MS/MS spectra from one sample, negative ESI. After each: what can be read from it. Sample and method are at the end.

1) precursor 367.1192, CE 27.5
133.029, int 2
160.016, int 1
175.003, int 2
188.011, int 8
200.011, int 4
201.019, int 4
225.055, int 2
253.050, int 3 C15H9O4-
269.046, int 2
281.047, int 3
297.041, int 7 C16H9O6-
309.041, int 73 C17H9O6-
310.044, int 7
351.089, int 2
352.096, int 38 C20H16O6-•
353.099, int 5
367.119, int 100 precursor
Result: Composition C21H19O6-; not identified further. (p = 1.00).

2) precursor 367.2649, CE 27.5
59.013, int 1
71.085, int 1
133.065, int 8 C9H9O-
149.097, int 67 C10H13O-
150.100, int 4
205.160, int 41 C14H21O-
206.163, int 3
295.172, int 2
367.265, int 100 precursor
Result: Likely formula C25H36O2 ([M-H]-, ion C25H35O2-). (p = 1.00).
Possible structures for C25H36O2 [M-H]- (probability): CC(C)(C)CC(C)(C)c1ccc(O)c(Cc2cc(C(C)(C)C)ccc2O)c1 (in silico), p=0.18 | CC(C)(C)c1cc(Cc2cccc(C(C)(C)C)c2O)c(O)c(C(C)(C)C)c1, p=0.04 | CC(C)(C)c1ccc(O)c(Cc2cc(C(C)(C)C)cc(C(C)(C)C)c2O)c1 (in silico), p=0.03 | not listed, p=0.75

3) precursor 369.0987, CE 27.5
59.013, int 5
87.008, int 2
109.028, int 3
117.034, int 2
121.029, int 7 C7H5O2-
131.013, int 3
133.029, int 7 C8H5O2-
135.044, int 2
147.044, int 3
149.024, int 2
161.023, int 2
163.039, int 2
175.003, int 5
193.065, int 2
200.011, int 2
209.060, int 2
237.056, int 4 C15H9O3-
253.050, int 3
265.051, int 2
269.046, int 8 C15H9O5-
271.060, int 4 C15H11O5-
281.046, int 3 C16H9O5-
283.061, int 14 C16H11O5-
293.046, int 80 C17H9O5-
294.050, int 7
295.025, int 2
297.041, int 13 C16H9O6-
298.045, int 2
308.032, int 4
311.057, int 20 C17H11O6-
323.093, int 7 C19H15O5-
333.077, int 9 C20H13O5-
337.037, int 6
351.087, int 24 C20H15O6-
352.090, int 3
369.098, int 100 precursor
Result: Composition C20H17O7-; not identified further. (p = 0.99).

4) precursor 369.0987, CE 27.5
59.013, int 5
87.008, int 2
109.028, int 3
117.034, int 2
121.029, int 7 C7H5O2-
131.013, int 3
133.029, int 7 C8H5O2-
135.044, int 2
147.044, int 3
149.024, int 2
161.023, int 2
163.039, int 2
175.003, int 5
193.065, int 2
200.011, int 2
209.060, int 2
237.056, int 4 C15H9O3-
253.050, int 3
265.051, int 2
269.046, int 8 C15H9O5-
271.060, int 4 C15H11O5-
281.046, int 3 C16H9O5-
283.061, int 14 C16H11O5-
293.046, int 80 C17H9O5-
294.050, int 7
295.025, int 2
297.041, int 13 C16H9O6-
298.045, int 2
308.032, int 4
311.057, int 20 C17H11O6-
323.093, int 7 C19H15O5-
333.077, int 9 C20H13O5-
337.037, int 6
351.087, int 24 C20H15O6-
352.090, int 3
369.098, int 100 precursor
Result: Composition C20H17O7-; not identified further. (p = 0.99).

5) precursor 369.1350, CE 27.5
59.013, int 6
109.029, int 9 C6H5O2-
121.029, int 7 C7H5O2-
123.044, int 2
124.016, int 20 C6H4O3-•
133.029, int 14 C8H5O2-
135.045, int 6 C8H7O2-
137.024, int 22 C7H5O3-
138.032, int 12 C7H6O3-•
139.039, int 5 C7H7O3-
149.024, int 13 C8H5O3-
161.024, int 100 C9H5O3-
162.028, int 4
177.055, int 6 C10H9O3-
192.079, int 20 C11H12O3-•
207.102, int 71 C12H15O3-
208.106, int 3
247.097, int 2
369.134, int 35 precursor
Result: Composition C21H21O6-; not identified further. (p = 0.91).

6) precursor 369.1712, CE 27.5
59.013, int 4
111.008, int 3
121.029, int 5 C7H5O2-
122.037, int 3
123.008, int 5
124.016, int 10 C6H4O3-•
134.037, int 7
137.024, int 11 C7H5O3-
139.039, int 4
149.024, int 39 C8H5O3-
150.032, int 24 C8H6O3-•
151.040, int 7 C8H7O3-
163.039, int 5 C9H7O3-
165.055, int 8 C9H9O3-
189.092, int 38 C12H13O2-
190.095, int 2
215.107, int 2
217.123, int 2
324.102, int 2
339.125, int 8 C20H19O5-
354.148, int 100 C21H22O5-•
355.152, int 11
369.171, int 17 precursor
Result: Likely formula C22H26O5 ([M-H]-, ion C22H25O5-). (p = 0.99).

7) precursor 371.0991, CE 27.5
57.033, int 3
59.013, int 18
68.997, int 2
71.013, int 18
72.992, int 6
73.028, int 3
75.008, int 19
81.033, int 3
83.013, int 4
85.028, int 18
87.008, int 6
89.023, int 5
95.013, int 5 C5H3O2-
99.008, int 11
103.003, int 2
113.024, int 26 C5H5O3-
117.018, int 3
121.029, int 100 C7H5O2-
122.032, int 4
123.044, int 13
125.024, int 3
167.034, int 42
175.024, int 4 C6H7O6-
231.051, int 7 C9H11O7-
249.062, int 77 C9H13O8-
250.066, int 3
371.099, int 75 precursor
Result: C16H20O10, seen as [M-H]-. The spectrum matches 6-(3-benzoyloxy-2-hydroxypropoxy)-3,4,5-trihydroxyoxane-2-carboxylic acid, OC(COC(=O)c1ccccc1)COC1OC(C(=O)O)C(O)C(O)C1O (MSI level 2). Isomers are not excluded.

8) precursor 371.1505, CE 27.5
57.033, int 5
59.013, int 12
83.013, int 7
91.054, int 15
109.029, int 40 C6H5O2-
111.081, int 7
121.029, int 14 C7H5O2-
123.080, int 6
124.016, int 11 C6H4O3-•
125.024, int 7 C6H5O3-
133.029, int 9 C8H5O2-
135.044, int 100 C8H7O2-
135.081, int 9
159.045, int 5 C10H7O2-
161.024, int 69 C9H5O3-
163.040, int 6 C9H7O3-
164.047, int 5
167.071, int 5 C9H11O3-
175.040, int 8 C10H7O3-
176.047, int 5
179.071, int 31 C10H11O3-
191.071, int 9 C11H11O3-
209.082, int 65 C11H13O4-
210.085, int 5
216.079, int 9
222.089, int 5
231.103, int 12 C14H15O3-
234.090, int 8
281.082, int 5 C17H13O4-
297.077, int 6 C17H13O5-
297.113, int 11 C18H17O4-
313.109, int 28 C18H17O5-
338.116, int 9
353.140, int 79 C21H21O5-
354.143, int 10
371.152, int 9 precursor
Result: Composition C21H23O6-; not identified further. (p = 0.99).

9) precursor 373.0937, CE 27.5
59.013, int 6
71.012, int 1
109.028, int 4
149.023, int 2
176.011, int 2
177.019, int 1
185.060, int 1
197.062, int 1
202.998, int 2
211.134, int 3
213.055, int 3 C13H9O3-
225.056, int 2
229.051, int 2
241.051, int 6 C14H9O4-
257.046, int 4 C14H9O5-
267.031, int 2
269.046, int 10 C15H9O5-
283.062, int 1
285.041, int 13 C15H9O6-
297.041, int 2
298.013, int 3
313.036, int 18 C16H9O7-
314.040, int 2
325.036, int 2
326.044, int 3
327.052, int 2 C17H11O7-
328.060, int 52 C17H12O7-•
329.063, int 5
340.060, int 7 C18H12O7-•
341.067, int 11 C18H13O7-
343.046, int 2
355.083, int 1
358.070, int 26 C18H14O8-•
359.073, int 2
360.049, int 8
373.093, int 100 precursor
Result: Likely formula C19H18O8 ([M-H]-, ion C19H17O8-). (p = 0.81).
Possible structures for C19H18O8 [M-H]- (probability): COCOc1cc(-c2oc3cc(OC)cc(O)c3c(=O)c2OC)ccc1O, p=0.14 | not listed, p=0.86

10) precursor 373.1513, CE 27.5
59.013, int 12
71.013, int 5
83.049, int 2
84.020, int 2
85.028, int 2
97.065, int 2
111.044, int 3
123.044, int 2
125.023, int 8
135.044, int 4
136.052, int 8
149.096, int 3
152.047, int 5
153.019, int 5 C7H5O4-
163.112, int 4
165.128, int 13 C11H17O-
168.042, int 3
175.112, int 11 C12H15O-
177.128, int 4
178.099, int 3
179.107, int 28 C11H15O2-
181.123, int 2
193.123, int 67 C12H17O2-
194.127, int 5
209.118, int 9 C12H17O3-
221.118, int 9 C13H17O3-
231.103, int 3
237.113, int 100 C13H17O4-
238.117, int 7
249.114, int 3
327.146, int 34 C16H23O7-
328.149, int 3
337.130, int 6 C17H21O7-
355.141, int 38 C17H23O8-
356.142, int 3
373.151, int 51 precursor
Result: Composition C17H25O9-; not identified further. (p = 0.99).

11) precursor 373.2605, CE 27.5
57.033, int 2
59.013, int 5
69.033, int 1
73.028, int 1
111.081, int 1
123.081, int 1 C8H11O-
125.023, int 1
125.097, int 3 C8H13O-
127.112, int 2 C8H15O-
135.045, int 1 C8H7O2-
137.097, int 2 C9H13O-
141.091, int 1
153.092, int 1 C9H13O2-
153.128, int 1 C10H17O-
155.107, int 2 C9H15O2-
171.102, int 9 C9H15O3-
172.105, int 1
200.105, int 1
201.149, int 1 C11H21O3-
229.144, int 1 C12H21O4-
230.152, int 1
327.218, int 1 C18H31O5-
355.249, int 2 C20H35O5-
371.244, int 1
373.260, int 100 precursor
Result: Likely formula C20H38O6 ([M-H]-, ion C20H37O6-). (p = 0.99).

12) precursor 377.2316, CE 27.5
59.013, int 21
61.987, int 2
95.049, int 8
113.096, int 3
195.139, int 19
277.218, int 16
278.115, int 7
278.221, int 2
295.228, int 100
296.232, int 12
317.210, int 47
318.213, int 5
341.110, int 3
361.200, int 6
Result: No annotation.

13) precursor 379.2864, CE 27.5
59.013, int 1
295.088, int 1
347.260, int 10 C22H35O3-
348.262, int 1
379.286, int 100 precursor
Result: Likely formula C23H40O4 ([M-H]-, ion C23H39O4-). (p = 0.97).
Possible structures for C23H40O4 [M-H]- (probability): CCCCCCCCCCCCCCCCC1(O)C=CC(=O)C1C(=O)OC, p=0.13 | CCCCC1C(=O)C(C)=C(C)C1(O)CCCCCCCCCCC(=O)OC, p=0.05 | not listed, p=0.82

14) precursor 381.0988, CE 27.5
57.033, int 7
59.013, int 3
63.023, int 5
65.002, int 23
83.013, int 12
107.013, int 26
125.024, int 56 C6H5O3-
151.003, int 85
152.007, int 3
169.014, int 4 C7H5O5-
172.053, int 11 C11H8O2-•
173.060, int 3
185.060, int 4 C12H9O2-
186.068, int 3
199.040, int 5 C12H7O3-
200.048, int 49 C12H8O3-•
200.084, int 3
201.052, int 5
201.092, int 8 C13H13O2-
227.071, int 4 C14H11O3-
229.087, int 83 C14H13O3-
230.090, int 5
253.088, int 3
255.066, int 7 C15H11O4-
295.098, int 3
308.034, int 3
309.041, int 60 C17H9O6-
310.045, int 5
319.098, int 2
324.065, int 3
337.072, int 11 C19H13O6-
337.109, int 4 C20H17O5-
338.078, int 3
351.052, int 3
363.089, int 3
381.099, int 100 precursor
Result: Composition C21H17O7-; not identified further. (p = 1.00).

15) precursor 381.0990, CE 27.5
59.013, int 7
119.013, int 2
121.029, int 2
171.102, int 1
174.992, int 2
183.045, int 1
185.118, int 2
217.003, int 8
255.030, int 74
256.034, int 6
283.026, int 27
284.030, int 3
307.193, int 2
309.040, int 10 C17H9O6-
338.081, int 3
366.075, int 5
381.099, int 100 precursor
Result: Composition C21H17O7-; not identified further. Likely class: Flavonoids. (p = 0.98).

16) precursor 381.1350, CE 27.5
59.013, int 1
117.034, int 2
119.050, int 1 C8H7O-
133.029, int 2 C8H5O2-
201.019, int 1
201.056, int 1 C12H9O3-
203.035, int 1 C11H7O4-
215.035, int 3 C12H7O4-
227.035, int 4 C13H7O4-
229.050, int 3 C13H9O4-
237.057, int 1 C15H9O3-
245.083, int 1 C14H13O4-
251.071, int 1 C16H11O3-
263.072, int 1 C17H11O3-
267.066, int 2 C16H11O4-
279.068, int 1
281.046, int 1 C16H9O5-
282.054, int 1
293.046, int 1 C17H9O5-
295.062, int 2 C17H11O5-
296.070, int 2 C17H12O5-•
297.077, int 1 C17H13O5-
307.062, int 8 C18H11O5-
308.069, int 2 C18H12O5-•
319.063, int 1
325.072, int 3 C18H13O6-
326.080, int 1
328.060, int 2
335.094, int 1
340.060, int 1
351.125, int 7 C21H19O5-
358.070, int 2
363.087, int 6
363.125, int 19 C22H19O5-
364.128, int 2
381.136, int 100 precursor
Result: Likely formula C22H22O6 ([M-H]-, ion C22H21O6-). (p = 0.94).

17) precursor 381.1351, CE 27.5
59.013, int 1
133.029, int 1 C8H5O2-
135.044, int 1
217.003, int 2
237.056, int 1
251.071, int 1
263.073, int 1
267.067, int 2 C16H11O4-
268.074, int 1
279.068, int 1
281.046, int 1
295.061, int 2 C17H11O5-
296.070, int 2
307.062, int 11 C18H11O5-
308.068, int 2
319.062, int 1
326.080, int 1
328.060, int 4
340.059, int 2
347.093, int 1 C21H15O5-
351.125, int 9 C21H19O5-
352.128, int 1
358.070, int 4
363.125, int 28 C22H19O5-
364.128, int 4
379.120, int 1
381.135, int 100 precursor
Result: Likely formula C22H22O6 ([M-H]-, ion C22H21O6-). (p = 0.99).

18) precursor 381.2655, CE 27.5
59.013, int 4
153.128, int 4
165.128, int 4 C11H17O-
170.058, int 3
179.107, int 13 C11H15O2-
181.123, int 33 C11H17O2-
195.102, int 2
199.134, int 100 C11H19O3-
200.137, int 7
215.129, int 3
217.003, int 5
363.255, int 7 C22H35O4-
381.265, int 6 precursor
Result: Composition C22H37O5-; not identified further. (p = 1.00).

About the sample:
Organism listed for the study: Ormosia hosiei
MS platform: Q Exactive
Project: Reference metabolome of Ormosia hosiei, several tissues, redundant spectra removed
